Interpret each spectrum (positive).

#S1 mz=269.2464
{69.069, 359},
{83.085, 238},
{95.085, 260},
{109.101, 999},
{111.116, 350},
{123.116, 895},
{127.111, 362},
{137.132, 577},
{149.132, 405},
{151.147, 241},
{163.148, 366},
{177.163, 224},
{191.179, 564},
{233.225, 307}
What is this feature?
Ion C17H33O2+, likely [M+H]+ of C17H32O2; structure open. (p = 0.85). Retention time: 9.7 min.
Structure candidates for C17H32O2 [M+H]+, most likely first: CC(O)CC1C(C)(O)CCC2C(C)(C)CCCC21C: 16%; something else: 84%

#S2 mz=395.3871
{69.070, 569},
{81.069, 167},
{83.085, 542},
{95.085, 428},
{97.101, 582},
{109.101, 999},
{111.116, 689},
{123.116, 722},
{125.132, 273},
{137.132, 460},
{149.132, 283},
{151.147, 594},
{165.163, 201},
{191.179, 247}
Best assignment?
Ion C26H51O2+, likely [M+H]+ of C26H50O2; structure open. (p = 0.81). Retention time: 11.3 min.

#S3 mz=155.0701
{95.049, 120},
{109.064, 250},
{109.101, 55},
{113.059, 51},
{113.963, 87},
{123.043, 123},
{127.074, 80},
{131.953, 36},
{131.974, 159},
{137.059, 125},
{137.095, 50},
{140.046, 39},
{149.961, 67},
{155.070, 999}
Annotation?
Ion formula C8H11O3+; adduct and structure open. (p = 0.99). Retention time: 15.0 min.

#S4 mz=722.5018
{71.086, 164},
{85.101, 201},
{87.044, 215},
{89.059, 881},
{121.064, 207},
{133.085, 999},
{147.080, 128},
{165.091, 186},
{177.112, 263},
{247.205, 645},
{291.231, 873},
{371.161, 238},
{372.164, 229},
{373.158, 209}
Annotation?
Ion formula C37H72NO12+; adduct and structure open. Likely class: Phenol ethers. (p = 0.98). Retention time: 9.8 min.

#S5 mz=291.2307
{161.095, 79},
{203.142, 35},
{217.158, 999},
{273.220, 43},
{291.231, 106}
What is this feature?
Ion C19H31O2+, likely [M+H]+ of C19H30O2; structure open. (p = 0.85). Retention time: 10.2 min.

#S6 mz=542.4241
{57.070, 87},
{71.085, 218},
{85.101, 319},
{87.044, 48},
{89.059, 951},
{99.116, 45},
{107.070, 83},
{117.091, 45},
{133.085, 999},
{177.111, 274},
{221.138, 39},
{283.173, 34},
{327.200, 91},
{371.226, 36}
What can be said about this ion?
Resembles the [M+NH4]+ spectrum of Polidocanol (CCCCCCCCCCCCOCCOCCOCCOCCOCCOCCOCCOCCOCCO, m/z 600.4681); the precursor differs by -C3H6O. 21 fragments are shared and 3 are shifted. That gives C27H56O9 ([M+NH4]+). Treat the relationship as a lead only. Retention time: 9.8 min.

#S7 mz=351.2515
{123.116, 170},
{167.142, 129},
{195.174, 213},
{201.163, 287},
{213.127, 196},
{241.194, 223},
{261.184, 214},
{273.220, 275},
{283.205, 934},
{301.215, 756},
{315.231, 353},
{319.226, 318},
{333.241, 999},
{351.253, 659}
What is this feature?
Ion formula C21H35O4+; adduct and structure open. Likely class: Prenol lipids. (p = 1.00). Retention time: 9.8 min.

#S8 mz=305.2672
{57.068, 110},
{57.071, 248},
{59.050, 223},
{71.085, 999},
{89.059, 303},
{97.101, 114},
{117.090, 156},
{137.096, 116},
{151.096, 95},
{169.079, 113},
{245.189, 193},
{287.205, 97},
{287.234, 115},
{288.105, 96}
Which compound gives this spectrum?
Ion C17H37O4+, likely [M+H]+ of C17H36O4; structure open. (p = 0.95). Retention time: 9.8 min.
Structure candidates for C17H36O4 [M+H]+, most likely first: CCCCC(CC)COCC(C)OCC(C)OCC(C)O: 9%; 2-[2-(2-undecoxyethoxy)ethoxy]ethanol, CCCCCCCCCCCOCCOCCOCCO: 7%; 2-[2-[2-(2-ethylhexoxy)propoxy]propoxy]propan-1-ol, CCCCC(CC)COC(C)COC(C)COC(C)CO: 6%; something else: 78%

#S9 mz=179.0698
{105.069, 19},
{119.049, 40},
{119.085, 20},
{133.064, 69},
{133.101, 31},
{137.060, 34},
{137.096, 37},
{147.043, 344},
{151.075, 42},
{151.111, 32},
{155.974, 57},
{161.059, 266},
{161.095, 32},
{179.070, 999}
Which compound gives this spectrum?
Ion formula C10H11O3+; adduct and structure open. Possibly formed in the source. (p = 1.00). Retention time: 15.0 min.

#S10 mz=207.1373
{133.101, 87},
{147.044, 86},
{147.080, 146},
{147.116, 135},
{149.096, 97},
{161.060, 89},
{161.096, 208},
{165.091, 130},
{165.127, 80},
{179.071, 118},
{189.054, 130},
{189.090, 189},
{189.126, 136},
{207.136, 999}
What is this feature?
Ion formula C13H19O2+; adduct and structure open. (p = 1.00). Retention time: 15.0 min.

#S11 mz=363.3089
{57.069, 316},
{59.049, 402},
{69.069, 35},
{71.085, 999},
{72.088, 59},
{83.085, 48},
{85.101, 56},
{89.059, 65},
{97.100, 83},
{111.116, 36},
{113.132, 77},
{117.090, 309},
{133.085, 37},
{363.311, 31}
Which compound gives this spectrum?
Ion C20H43O5+, likely [M+H]+ of C20H42O5; structure open. (p = 0.99). Retention time: 10.1 min.
Structure candidates for C20H42O5 [M+H]+, most likely first: CCCCC(CC)COCC(C)OCC(C)OCC(C)OCC(C)O: 17%; CCCCCCCCOCC(C)OCC(C)OCC(C)OCC(C)O: 14%; 3,6,9,12-Tetraoxatetracosan-1-ol, CCCCCCCCCCCCOCCOCCOCCOCCO: 7%; 2-[2-[2-(2-octoxypropoxy)propoxy]propoxy]propan-1-ol, CCCCCCCCOC(C)COC(C)COC(C)COC(C)CO: 4%; CCCCC(CC)COC(C)COC(C)COC(C)COC(C)CO: 3%; something else: 55%

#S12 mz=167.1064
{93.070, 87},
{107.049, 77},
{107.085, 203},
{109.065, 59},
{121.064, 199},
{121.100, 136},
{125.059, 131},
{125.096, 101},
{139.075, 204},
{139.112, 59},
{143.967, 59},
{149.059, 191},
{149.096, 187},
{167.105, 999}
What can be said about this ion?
Ion C10H15O2+, likely [M+H]+ of C10H14O2; structure open. (p = 0.93). Retention time: 15.1 min.
Structure candidates for C10H14O2 [M+H]+, most likely first: Camphorquinone, CC12CCC(C(=O)C1=O)C2(C)C: 7%; Oxocamphor, CC1(C)C2CCC1(C=O)C(=O)C2: 4%; C=C(C)C1CC(=O)C2(C)OC2C1: 4%; 6a-hydroxy-3,6-dimethyl-1,3,3a,4-tetrahydropentalen-2-one, CC1=CCC2C(C)C(=O)CC12O: 3%; something else: 82%

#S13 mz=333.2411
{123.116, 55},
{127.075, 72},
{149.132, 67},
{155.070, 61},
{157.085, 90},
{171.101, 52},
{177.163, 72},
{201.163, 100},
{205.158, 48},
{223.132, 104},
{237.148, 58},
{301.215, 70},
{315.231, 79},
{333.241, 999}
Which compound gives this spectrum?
Ion formula C21H33O3+; adduct and structure open. Likely class: Prenol lipids. (p = 1.00). Retention time: 10.0 min.

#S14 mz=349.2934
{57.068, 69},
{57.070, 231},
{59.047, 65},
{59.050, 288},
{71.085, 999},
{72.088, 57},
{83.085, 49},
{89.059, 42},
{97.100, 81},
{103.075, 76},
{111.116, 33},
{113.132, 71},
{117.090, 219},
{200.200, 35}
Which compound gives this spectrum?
Ion C19H41O5+, likely [M+H]+ of C19H40O5; structure open. Likely class: Organooxygen compounds. (p = 0.94). Retention time: 9.8 min.

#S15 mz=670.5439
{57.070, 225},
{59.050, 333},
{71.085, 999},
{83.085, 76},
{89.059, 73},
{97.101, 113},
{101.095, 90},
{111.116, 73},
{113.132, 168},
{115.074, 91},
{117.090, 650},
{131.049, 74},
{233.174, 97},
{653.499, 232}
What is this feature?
Ion C35H76NO10+, likely [M+NH4]+ of C35H72O10; structure open. Likely class: Organooxygen compounds. (p = 0.90). Retention time: 11.1 min.
Structure candidates for C35H72O10 [M+NH4]+, most likely first: CCCCCCCCOCC(C)OCC(C)OCC(C)OCC(C)OCC(C)OCC(C)OCC(C)OCC(C)OCC(C)O (in silico): 13%; something else: 87%

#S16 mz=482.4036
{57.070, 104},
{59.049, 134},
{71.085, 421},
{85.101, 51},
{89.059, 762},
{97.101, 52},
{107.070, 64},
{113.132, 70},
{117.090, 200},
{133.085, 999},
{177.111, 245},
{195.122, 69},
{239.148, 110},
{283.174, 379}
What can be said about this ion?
Ion C25H56NO7+, likely [M+NH4]+ of C25H52O7; structure open. (p = 0.96). Retention time: 10.3 min.
Structure candidates for C25H52O7 [M+NH4]+, most likely first: CCCCCCCCCCCCCOCCOCCOCCOCCOCCOCCO: 30%; CC(C)CCCCCCCCCCOCCOCCOCCOCCOCCOCCO: 11%; something else: 59%

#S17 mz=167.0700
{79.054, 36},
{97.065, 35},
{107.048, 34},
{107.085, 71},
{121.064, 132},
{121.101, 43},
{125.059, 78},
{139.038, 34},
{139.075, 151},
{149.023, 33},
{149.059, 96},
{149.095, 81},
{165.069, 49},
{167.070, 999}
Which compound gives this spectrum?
Ion formula C9H11O3+; adduct and structure open. (p = 1.00). Retention time: 15.9 min.

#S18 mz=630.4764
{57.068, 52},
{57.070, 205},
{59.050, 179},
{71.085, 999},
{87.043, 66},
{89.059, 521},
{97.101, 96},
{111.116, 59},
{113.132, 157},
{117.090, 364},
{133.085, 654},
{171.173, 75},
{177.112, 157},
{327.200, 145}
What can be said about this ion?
Ion C31H68NO11+, likely [M+NH4]+ of C31H64O11; structure open. (p = 0.98). Retention time: 9.7 min.
Structure candidates for C31H64O11 [M+NH4]+, most likely first: CCCCCCCCOCC(C)OCC(C)OCC(C)OCCOCCOCCOCCOCCOCCOCCO (in silico): 14%; CCCCC(CC)COCC(C)OCC(C)OCC(C)OCCOCCOCCOCCOCCOCCOCCO (in silico): 5%; CCCCCCCCCCCOCCOCCOCCOCCOCCOCCOCCOCCOCCOCCO: 4%; something else: 77%

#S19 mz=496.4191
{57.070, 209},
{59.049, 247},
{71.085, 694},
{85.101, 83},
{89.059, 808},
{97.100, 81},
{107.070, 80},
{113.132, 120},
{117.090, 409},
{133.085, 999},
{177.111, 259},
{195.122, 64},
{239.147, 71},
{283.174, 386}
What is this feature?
Ion C26H58NO7+, likely [M+NH4]+ of C26H54O7; structure open. (p = 0.98). Retention time: 10.6 min.
Structure candidates for C26H54O7 [M+NH4]+, most likely first: 3,6,9,12,15,18-Hexaoxadotriacontan-1-ol, CCCCCCCCCCCCCCOCCOCCOCCOCCOCCOCCO: 24%; something else: 76%

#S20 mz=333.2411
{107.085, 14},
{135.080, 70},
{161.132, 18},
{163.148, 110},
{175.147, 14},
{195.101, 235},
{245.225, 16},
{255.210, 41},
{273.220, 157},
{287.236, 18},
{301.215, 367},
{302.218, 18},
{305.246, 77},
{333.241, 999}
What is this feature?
Ion formula C21H33O3+; adduct and structure open. (p = 1.00). Retention time: 10.6 min.

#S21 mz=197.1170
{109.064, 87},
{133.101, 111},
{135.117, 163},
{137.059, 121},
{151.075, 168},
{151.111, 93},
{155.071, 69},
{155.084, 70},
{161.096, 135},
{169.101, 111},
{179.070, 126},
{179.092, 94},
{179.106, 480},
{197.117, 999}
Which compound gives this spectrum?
Ion C11H17O3+, likely [M+H]+ of C11H16O3; structure open. (p = 0.92). Retention time: 15.8 min.
Structure candidates for C11H16O3 [M+H]+, most likely first: Loliolide, CC1(C)CC(O)CC2(C)OC(=O)C=C12: 42%; something else: 58%

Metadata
Source given for the study: environmental samples
MS platform: LTQ Orbitrap Elite
Preparation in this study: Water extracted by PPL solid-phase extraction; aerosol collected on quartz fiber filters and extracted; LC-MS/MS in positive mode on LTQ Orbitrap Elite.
Run details: latitude and longitude as deposited: 32.54 N, 117.12 W; setting: coastal air; material: aerosol; site: Border Field; method: LC-MS/MS positive mode, LTQ Orbitrap Elite
Dataset: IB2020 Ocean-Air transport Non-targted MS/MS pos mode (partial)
